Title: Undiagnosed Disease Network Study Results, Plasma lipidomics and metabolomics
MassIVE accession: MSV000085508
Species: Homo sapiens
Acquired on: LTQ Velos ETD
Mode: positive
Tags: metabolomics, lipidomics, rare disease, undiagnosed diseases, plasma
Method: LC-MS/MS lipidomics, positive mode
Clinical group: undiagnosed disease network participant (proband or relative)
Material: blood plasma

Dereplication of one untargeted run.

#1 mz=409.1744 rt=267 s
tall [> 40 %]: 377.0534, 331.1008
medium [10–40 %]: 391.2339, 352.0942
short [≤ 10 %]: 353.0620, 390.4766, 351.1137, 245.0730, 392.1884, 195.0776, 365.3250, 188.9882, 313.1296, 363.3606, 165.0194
Unknown.

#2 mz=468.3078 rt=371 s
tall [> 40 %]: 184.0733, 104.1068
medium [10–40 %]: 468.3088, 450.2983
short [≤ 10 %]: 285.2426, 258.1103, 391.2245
Lipid: LPC 14:0 (C22H46NO7P, [M+H]+).

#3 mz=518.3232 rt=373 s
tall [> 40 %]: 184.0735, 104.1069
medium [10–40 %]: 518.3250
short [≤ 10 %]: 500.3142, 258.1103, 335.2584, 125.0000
Fragments are those of a lysophosphatidylcholine. Mass fits LPC 18:3, C26H48NO7P, as [M+H]+.

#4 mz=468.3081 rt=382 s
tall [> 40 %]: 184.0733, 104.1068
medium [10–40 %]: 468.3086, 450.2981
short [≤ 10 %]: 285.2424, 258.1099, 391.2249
Level 3: LPC 14:0 | C22H46NO7P | [M+H]+.

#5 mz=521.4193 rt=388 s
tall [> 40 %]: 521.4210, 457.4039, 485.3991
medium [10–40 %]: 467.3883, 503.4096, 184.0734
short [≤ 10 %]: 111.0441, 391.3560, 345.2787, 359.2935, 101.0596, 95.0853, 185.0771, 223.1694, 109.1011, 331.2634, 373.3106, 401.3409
Level 4: C32H57O5+.

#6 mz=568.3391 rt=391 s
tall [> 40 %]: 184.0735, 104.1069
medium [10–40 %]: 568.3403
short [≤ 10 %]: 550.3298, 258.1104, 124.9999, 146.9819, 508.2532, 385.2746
Level 3: LPC 22:6 | C30H50NO7P | [M+H]+. Double-bond position and branching are not determined.

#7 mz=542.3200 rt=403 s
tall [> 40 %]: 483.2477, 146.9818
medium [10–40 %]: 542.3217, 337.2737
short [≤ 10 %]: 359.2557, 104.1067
Likely formula C26H50NO7P ([M+Na]+, ion C26H50NNaO7P+). Confidence 0.96.

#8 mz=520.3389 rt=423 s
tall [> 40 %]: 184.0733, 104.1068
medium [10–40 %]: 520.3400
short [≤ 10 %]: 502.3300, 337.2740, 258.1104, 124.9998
LPC 18:2, C26H50NO7P, [M+H]+; lysophosphatidylcholine by its class-specific fragments.

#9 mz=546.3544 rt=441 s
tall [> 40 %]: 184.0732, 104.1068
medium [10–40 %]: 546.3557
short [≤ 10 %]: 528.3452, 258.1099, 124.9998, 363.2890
Lipid: LPC 20:3 (C28H52NO7P, [M+H]+).

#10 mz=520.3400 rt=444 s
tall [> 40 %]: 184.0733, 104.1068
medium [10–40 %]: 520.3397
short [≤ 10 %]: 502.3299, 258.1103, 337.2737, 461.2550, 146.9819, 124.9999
Fragments are those of a lysophosphatidylcholine. Mass fits LPC 18:2, C26H50NO7P, as [M+H]+.

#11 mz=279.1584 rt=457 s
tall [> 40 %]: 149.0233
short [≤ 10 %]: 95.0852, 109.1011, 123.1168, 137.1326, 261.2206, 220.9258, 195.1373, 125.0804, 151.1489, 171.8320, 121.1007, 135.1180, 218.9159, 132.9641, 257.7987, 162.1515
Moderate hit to Dibutyl phthalate, c1ccc(C(=O)OCCCC)c(C(=O)OCCCC)c1; C16H22O4 as [M+H]+. The formula is firmer than the structure.

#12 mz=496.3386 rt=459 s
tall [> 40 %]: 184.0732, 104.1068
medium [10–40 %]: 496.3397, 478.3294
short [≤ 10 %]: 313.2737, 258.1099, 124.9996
Fragments are those of a lysophosphatidylcholine. Mass fits LPC 16:0, C24H50NO7P, as [M+H]+.

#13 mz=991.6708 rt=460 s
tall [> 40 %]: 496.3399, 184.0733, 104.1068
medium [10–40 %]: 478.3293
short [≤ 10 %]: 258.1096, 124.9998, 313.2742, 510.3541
Composition C48H101N2O14P2+; not identified further. Confidence 0.99.

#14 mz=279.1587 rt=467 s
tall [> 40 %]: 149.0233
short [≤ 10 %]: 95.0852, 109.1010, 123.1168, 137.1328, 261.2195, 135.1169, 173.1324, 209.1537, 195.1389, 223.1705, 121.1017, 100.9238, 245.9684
Formula C16H22O4, ion [M+H]+. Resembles Dibutyl phthalate (CCCCOC(=O)c1ccccc1C(=O)OCCCC) but not peak for peak; possibly an isomer.

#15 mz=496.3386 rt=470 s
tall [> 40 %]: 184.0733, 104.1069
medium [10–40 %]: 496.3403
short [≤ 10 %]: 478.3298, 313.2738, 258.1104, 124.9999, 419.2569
LPC 16:0, C24H50NO7P, [M+H]+; lysophosphatidylcholine by its class-specific fragments. Branching and the place of the chain on the backbone are not determined.

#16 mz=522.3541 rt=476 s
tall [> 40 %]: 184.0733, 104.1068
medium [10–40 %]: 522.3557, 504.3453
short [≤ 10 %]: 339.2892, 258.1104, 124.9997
Fragments are those of a lysophosphatidylcholine. Mass fits LPC 18:1, C26H52NO7P, as [M+H]+.

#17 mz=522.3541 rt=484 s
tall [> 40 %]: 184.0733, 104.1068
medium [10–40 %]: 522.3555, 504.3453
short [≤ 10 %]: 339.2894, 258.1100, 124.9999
Fragments are those of a lysophosphatidylcholine. Mass fits LPC 18:1, C26H52NO7P, as [M+H]+.

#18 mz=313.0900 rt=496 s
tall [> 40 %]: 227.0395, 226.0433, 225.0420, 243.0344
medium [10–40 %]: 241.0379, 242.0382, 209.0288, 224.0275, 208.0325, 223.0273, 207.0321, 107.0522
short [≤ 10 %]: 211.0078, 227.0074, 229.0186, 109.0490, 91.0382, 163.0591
Unknown.

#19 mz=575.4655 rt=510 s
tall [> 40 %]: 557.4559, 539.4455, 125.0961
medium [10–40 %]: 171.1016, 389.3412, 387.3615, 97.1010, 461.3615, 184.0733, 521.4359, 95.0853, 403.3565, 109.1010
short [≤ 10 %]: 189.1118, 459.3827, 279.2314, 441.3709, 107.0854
Composition C36H63O5+; not identified further. Confidence 0.96.

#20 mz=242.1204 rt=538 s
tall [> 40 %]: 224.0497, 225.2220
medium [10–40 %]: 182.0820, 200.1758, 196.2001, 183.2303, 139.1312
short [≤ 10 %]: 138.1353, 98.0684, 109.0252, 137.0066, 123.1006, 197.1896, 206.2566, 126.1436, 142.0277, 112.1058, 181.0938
No annotation.

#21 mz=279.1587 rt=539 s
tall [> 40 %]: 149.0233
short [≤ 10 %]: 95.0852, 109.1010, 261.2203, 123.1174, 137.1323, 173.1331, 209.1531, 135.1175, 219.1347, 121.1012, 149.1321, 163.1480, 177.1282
[M+H]+ of C16H22O4. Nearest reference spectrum Dibutyl phthalate, CCCCOC(=O)c1ccccc1C(=O)OCCCC; the fit is partial, so an isomer is as likely.

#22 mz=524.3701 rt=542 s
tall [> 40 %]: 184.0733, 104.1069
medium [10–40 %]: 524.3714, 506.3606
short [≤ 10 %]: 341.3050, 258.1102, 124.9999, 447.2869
LPC 18:0, C26H54NO7P, [M+H]+; lysophosphatidylcholine by its class-specific fragments.

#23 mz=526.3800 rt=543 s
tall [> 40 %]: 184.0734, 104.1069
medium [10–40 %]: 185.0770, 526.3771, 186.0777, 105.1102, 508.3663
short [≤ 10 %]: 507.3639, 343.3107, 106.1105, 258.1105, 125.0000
Not annotated.

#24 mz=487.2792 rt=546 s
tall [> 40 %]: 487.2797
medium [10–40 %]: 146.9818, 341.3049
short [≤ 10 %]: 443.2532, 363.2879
Likely formula C23H45O7P ([M+Na]+, ion C23H45NaO7P+). Confidence 0.90.
Ranked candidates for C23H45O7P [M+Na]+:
CCCCCCCCCCCCCCCCCC(=O)OCC(O)COP1(=O)OCCO1 (in silico) (0.19)
none of these (0.81)

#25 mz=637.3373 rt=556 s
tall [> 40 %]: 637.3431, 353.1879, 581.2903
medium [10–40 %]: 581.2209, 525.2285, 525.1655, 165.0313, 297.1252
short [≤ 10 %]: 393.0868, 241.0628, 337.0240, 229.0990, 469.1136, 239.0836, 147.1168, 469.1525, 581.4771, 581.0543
No confident match or formula.

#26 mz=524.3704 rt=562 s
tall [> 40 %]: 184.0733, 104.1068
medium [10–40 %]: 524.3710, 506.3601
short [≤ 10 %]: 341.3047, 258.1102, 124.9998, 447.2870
Lipid: LPC 18:0 (C26H54NO7P, [M+H]+). Branching and the place of the chain on the backbone are not determined.

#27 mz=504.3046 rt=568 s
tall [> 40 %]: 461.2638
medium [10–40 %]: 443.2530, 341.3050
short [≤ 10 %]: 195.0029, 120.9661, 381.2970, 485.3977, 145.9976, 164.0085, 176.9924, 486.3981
Lipid LPE 18:0 (C23H48NO7P, [M+Na]+), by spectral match.

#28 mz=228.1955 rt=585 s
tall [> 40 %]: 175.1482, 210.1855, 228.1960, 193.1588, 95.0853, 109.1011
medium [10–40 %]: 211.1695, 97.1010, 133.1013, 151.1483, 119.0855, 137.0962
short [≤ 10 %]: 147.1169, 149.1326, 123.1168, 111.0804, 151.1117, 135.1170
Composition C13H26NO2+; not identified further. Confidence 1.00.

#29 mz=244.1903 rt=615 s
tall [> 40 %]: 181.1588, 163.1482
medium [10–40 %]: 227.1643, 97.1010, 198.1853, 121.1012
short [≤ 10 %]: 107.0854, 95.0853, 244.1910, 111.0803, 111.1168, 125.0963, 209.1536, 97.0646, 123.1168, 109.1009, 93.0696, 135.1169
Composition C13H26NO3+; not identified further. Confidence 1.00.
